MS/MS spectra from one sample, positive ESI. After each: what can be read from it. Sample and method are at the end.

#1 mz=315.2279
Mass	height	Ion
315.227	4	C16H31N2O4+ (precursor)
297.185	4
297.149	3
172.170	13	C10H22NO+
161.092	8	C6H13N2O3+
144.066	100	C6H10NO3+
143.082	42	C6H11N2O2+
133.101	2
116.071	4	C5H10NO2+
107.086	2
95.086	4	C7H11+
84.045	22	C4H6NO+
83.061	15	C4H7N2+
81.070	4	C6H9+
-> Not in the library, but it fragments like Gln-C10:0 (CCCCCCCCCC(=O)NC(CCC(N)=O)C(=O)O) offset by +14.0157 = +CH2. Likely C16H30N2O4, observed as [M+H]+. Reads as one more CH2 (methylated form or homolog). The link is tentative. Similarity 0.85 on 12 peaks. tR 8.8 min.

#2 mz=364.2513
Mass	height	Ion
347.222	3
346.241	100	C18H36NO3S+ loss of H2O
301.216	4
264.269	71	C18H34N+ loss of H4O4S
201.112	3
182.081	10
165.055	8
150.022	14	C4H8NO3S+
138.022	7	C3H8NO3S+
136.076	14	C8H10NO+
135.117	3
125.060	7	C7H9O2+
124.006	5	C2H6NO3S+
121.101	4
109.101	4
107.086	4
97.101	3
97.065	4
96.081	6	C6H10N+
95.086	5	C7H11+
93.070	5	C7H9+
83.086	5	C6H11+
82.065	16	C5H8N+
81.070	5	C6H9+
79.054	5	C6H7+
-> C18H38NO4S+; most likely C18H37NO4S as [M+H]+. No structure assigned. tR 10.1 min.
Possible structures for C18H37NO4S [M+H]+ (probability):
- CCCCCCCCCCCCCC=CC(O)C(N)CS(=O)(=O)O (in silico), p=0.20
- none of these, p=0.80

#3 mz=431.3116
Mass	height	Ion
413.302	27	C22H41N2O5+ loss of H2O
395.291	13	C22H39N2O4+ loss of 2 H2O
326.269	29	C19H36NO3+
312.298	48
311.294	12	C20H39O2+
298.274	27	C18H36NO2+
280.264	20	C18H34NO+
251.237	4	C17H31O+
233.227	5	C17H29+
187.072	5	C7H11N2O4+
163.071	7	C5H11N2O4+
149.133	2
145.061	100	C5H9N2O3+
135.117	4	C10H15+
123.117	3
121.101	4
116.034	17	C4H6NO3+
111.117	2
109.101	4	C8H13+
107.086	2
106.050	44	C3H8NO3+
97.101	6	C7H13+
95.086	6	C7H11+
88.039	4
83.086	5	C6H11+
81.070	5	C6H9+
-> C22H43N2O6+; most likely C22H42N2O6 as [M+H]+. No structure assigned. Likely class: Carboxylic acids and derivatives. tR 10.4 min.
Possible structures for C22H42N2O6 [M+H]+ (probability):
- N-3-hydroxy-13-methyl-hexadecanoyl glycyl-serine, CC(C)CCCCCCCCCCCC(O)CC(=O)NCC(=O)NC(CO)C(=O)O, p=0.12
- CCCCCCCCCCCCCCC(O)CC(=O)NCC(=O)NC(CO)C(=O)O (in silico), p=0.05
- none of these, p=0.83

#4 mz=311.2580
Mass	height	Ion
311.256	96	C19H35O3+ (precursor)
293.154	84
279.232	74	C18H31O2+ loss of CH4O
265.159	76
261.222	32	C18H29O+ loss of CH6O2
250.136	26
236.120	20
161.132	25	C12H17+
149.133	27	C11H17+
147.117	23	C11H15+
145.101	15	C11H13+
137.133	17	C10H17+
135.117	60	C10H15+
133.101	20	C10H13+
123.117	25	C9H15+
121.101	77	C9H13+
119.085	20	C9H11+
111.081	21	C7H11O+
109.101	62	C8H13+
107.086	49	C8H11+
105.070	16	C8H9+
97.101	32	C7H13+
97.065	27	C6H9O+
95.086	100	C7H11+
93.070	45	C7H9+
83.086	50	C6H11+
81.070	85	C6H9+
79.054	22	C6H7+
-> Ion formula C19H35O3+; adduct and structure open. tR 10.3 min.

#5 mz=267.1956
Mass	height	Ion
249.185	100	C16H25O2+ loss of H2O
249.149	5
231.175	7
221.190	14	C15H25O+ loss of CH2O2
221.155	4
213.164	9
207.174	6
207.138	4	C13H19O2+ loss of C3H8O
203.180	16	C15H23+ loss of CH2O2 + H2O
189.164	19
189.128	4
177.164	9	C13H21+ loss of C3H6O3
165.127	6	C11H17O+
163.148	15	C12H19+
161.133	11	C12H17+
149.132	4	C11H17+
147.117	17	C11H15+
142.123	5
137.060	6	C8H9O2+
135.117	4	C10H15+
133.101	14	C10H13+
121.101	9	C9H13+
119.086	9	C9H11+
109.101	7	C8H13+
107.086	10	C8H11+
95.086	9	C7H11+
93.070	4	C7H9+
81.070	7	C6H9+
-> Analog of b-Caryophyllene oxide (C=C1CCC2OC2(C)CCC2C1CC2(C)C); mass difference +46.0055, +CH2O2. Formula C16H26O3, [M+H]+. The scaffold is a hypothesis. tR 9.1 min.

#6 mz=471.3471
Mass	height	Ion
439.321	100	C29H43O3+ loss of CH4O
353.248	91	C24H33O2+
327.196	6	C21H27O3+
326.189	4
297.185	12	C20H25O2+
195.138	8	C12H19O2+
167.144	4
151.149	3
149.133	3
125.096	2
111.080	2
109.101	6	C8H13+
95.086	2
-> Ion formula C30H47O4+; adduct and structure open. tR 11.9 min.

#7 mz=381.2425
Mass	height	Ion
381.243	100	C25H33O3+ (precursor)
364.183	12
346.173	9
201.128	11	C14H17O+
183.117	11	C14H15+
173.132	10	C13H17+
173.096	35	C12H13O+
171.117	10	C13H15+
165.091	10	C10H13O2+
161.096	18	C11H13O+
159.117	10	C12H15+
157.101	14	C12H13+
151.075	14	C9H11O2+
147.080	16	C10H11O+
145.101	19	C11H13+
143.086	10	C11H11+
135.080	10	C9H11O+
133.101	12	C10H13+
131.085	11	C10H11+
123.080	10	C8H11O+
121.101	11	C9H13+
119.086	17	C9H11+
109.065	11	C7H9O+
107.086	11	C8H11+
105.070	14	C8H9+
95.049	22	C6H7O+
93.070	9	C7H9+
81.070	10	C6H9+
-> Ion formula C25H33O3+; adduct and structure open. tR 7.4 min.

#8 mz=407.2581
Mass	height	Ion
407.258	100	C27H35O3+ (precursor)
209.133	10	C16H17+
203.143	13	C14H19O+
199.111	12	C14H15O+
183.117	9	C14H15+
171.117	19	C13H15+
169.101	10	C13H13+
165.091	14	C10H13O2+
161.096	11	C11H13O+
159.117	16	C12H15+
157.101	18	C12H13+
151.075	13	C9H11O2+
147.080	12	C10H11O+
145.101	27	C11H13+
143.086	14	C11H11+
135.080	10	C9H11O+
133.101	10	C10H13+
131.086	15	C10H11+
123.080	9	C8H11O+
121.101	13	C9H13+
121.065	10	C8H9O+
119.086	17	C9H11+
109.065	11	C7H9O+
107.086	15	C8H11+
105.070	22	C8H9+
95.049	24	C6H7O+
93.070	15	C7H9+
81.070	12	C6H9+
-> Tentative composition C27H35O3+. tR 8.0 min.

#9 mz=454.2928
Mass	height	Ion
436.354	11
436.288	4
313.274	17	C19H37O3+
299.258	100	C18H35O3+
282.278	2
230.079	2
157.122	12	C9H17O2+
135.080	3
133.101	3
127.112	6	C8H15O+
125.096	12	C8H13O+
123.117	3
121.102	4
120.102	5	C5H14NO2+
119.086	3
115.076	6	C6H11O2+
109.101	9	C8H13+
107.086	4
104.107	4
101.060	3
97.101	8	C7H13+
95.086	10	C7H11+
95.049	4	C6H7O+
93.070	4
85.101	3
83.086	5	C6H11+
81.070	7	C6H9+
76.076	14	C3H10NO+
-> C21H45NO7P+; most likely C21H44NO7P as [M+H]+. No structure assigned. Likely class: Glycerophospholipids. tR 10.0 min.

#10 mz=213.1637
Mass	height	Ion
213.163	100	C16H21+ (precursor)
195.137	11
195.117	5
185.132	10	C14H17+ loss of C2H4
171.117	33	C13H15+ loss of C3H6
167.143	8
157.101	20	C12H13+ loss of C4H8
149.133	9	C11H17+ loss of C5H4
145.101	13	C11H13+ loss of C5H8
143.086	10	C11H11+ loss of C5H10
139.075	12
135.117	9	C10H15+ loss of C6H6
133.101	6	C10H13+ loss of C6H8
131.086	19	C10H11+ loss of C6H10
129.070	8	C10H9+ loss of C6H12
125.096	5
121.101	9	C9H13+ loss of C7H8
119.086	5	C9H11+ loss of C7H10
117.070	7	C9H9+ loss of C7H12
111.081	9
109.101	20	C8H13+
107.086	10	C8H11+
95.086	16	C7H11+
94.065	6
93.070	8	C7H9+
88.076	6
83.086	6	C6H11+
81.070	8	C6H9+
-> Ion formula C16H21+; adduct and structure open. tR 9.4 min.

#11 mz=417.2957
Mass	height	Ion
399.288	25
381.276	14	C21H37N2O4+ loss of 2 H2O
312.253	28	C18H34NO3+
284.258	11	C17H34NO2+
266.248	12	C17H32NO+
237.221	23	C16H29O+
219.991	4
187.072	5	C7H11N2O4+
185.081	15	C9H13O4+
163.071	8	C5H11N2O4+
157.013	18	C6H5O5+
145.061	100	C5H9N2O3+
139.003	11
135.117	4
129.018	42	C5H5O4+
121.101	6	C9H13+
119.085	3
116.034	15	C4H6NO3+
109.101	5	C8H13+
107.085	5	C8H11+
106.050	43	C3H8NO3+
97.101	6	C7H13+
95.086	7	C7H11+
95.049	3
93.070	3
88.039	4	C3H6NO2+
83.086	7	C6H11+
81.070	6	C6H9+
-> C21H41N2O6+; most likely C21H40N2O6 as [M+H]+. No structure assigned. Likely class: Carboxylic acids and derivatives. tR 10.2 min.
Possible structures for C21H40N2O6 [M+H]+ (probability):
- CCCCCCCCCCCCCC(O)CC(=O)NCC(=O)NC(CO)C(=O)O (in silico), p=0.15
- CC(C)CCCCCCCCCCC(O)CC(=O)NCC(=O)NC(CO)C(=O)O (in silico), p=0.06
- none of these, p=0.79

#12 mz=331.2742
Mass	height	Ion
331.275	100	C21H35N2O+ (precursor)
314.248	8	C21H32NO+ loss of NH3
313.180	5
295.227	4
271.242	42	C20H31+ loss of CH4N2O
245.226	5	C18H29+ loss of C3H6N2O
229.195	8	C17H25+
215.180	17	C16H23+
201.164	9	C15H21+
187.148	5	C14H19+
175.148	11	C13H19+
173.132	11	C13H17+
163.148	31	C12H19+
161.133	5	C12H17+
159.117	5	C12H15+
149.132	9	C11H17+
147.117	7	C11H15+
145.101	9	C11H13+
141.102	4	C7H13N2O+
133.101	5	C10H13+
123.117	5	C9H15+
121.101	7	C9H13+
119.086	4	C9H11+
109.101	14	C8H13+
107.086	6	C8H11+
95.086	9	C7H11+
93.070	4	C7H9+
81.070	5	C6H9+
-> Tentative composition C21H35N2O+. Another ion of the same compound would help confirm this. tR 9.3 min.

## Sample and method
Source given for the study: environmental samples
Instrument: Q Exactive
Study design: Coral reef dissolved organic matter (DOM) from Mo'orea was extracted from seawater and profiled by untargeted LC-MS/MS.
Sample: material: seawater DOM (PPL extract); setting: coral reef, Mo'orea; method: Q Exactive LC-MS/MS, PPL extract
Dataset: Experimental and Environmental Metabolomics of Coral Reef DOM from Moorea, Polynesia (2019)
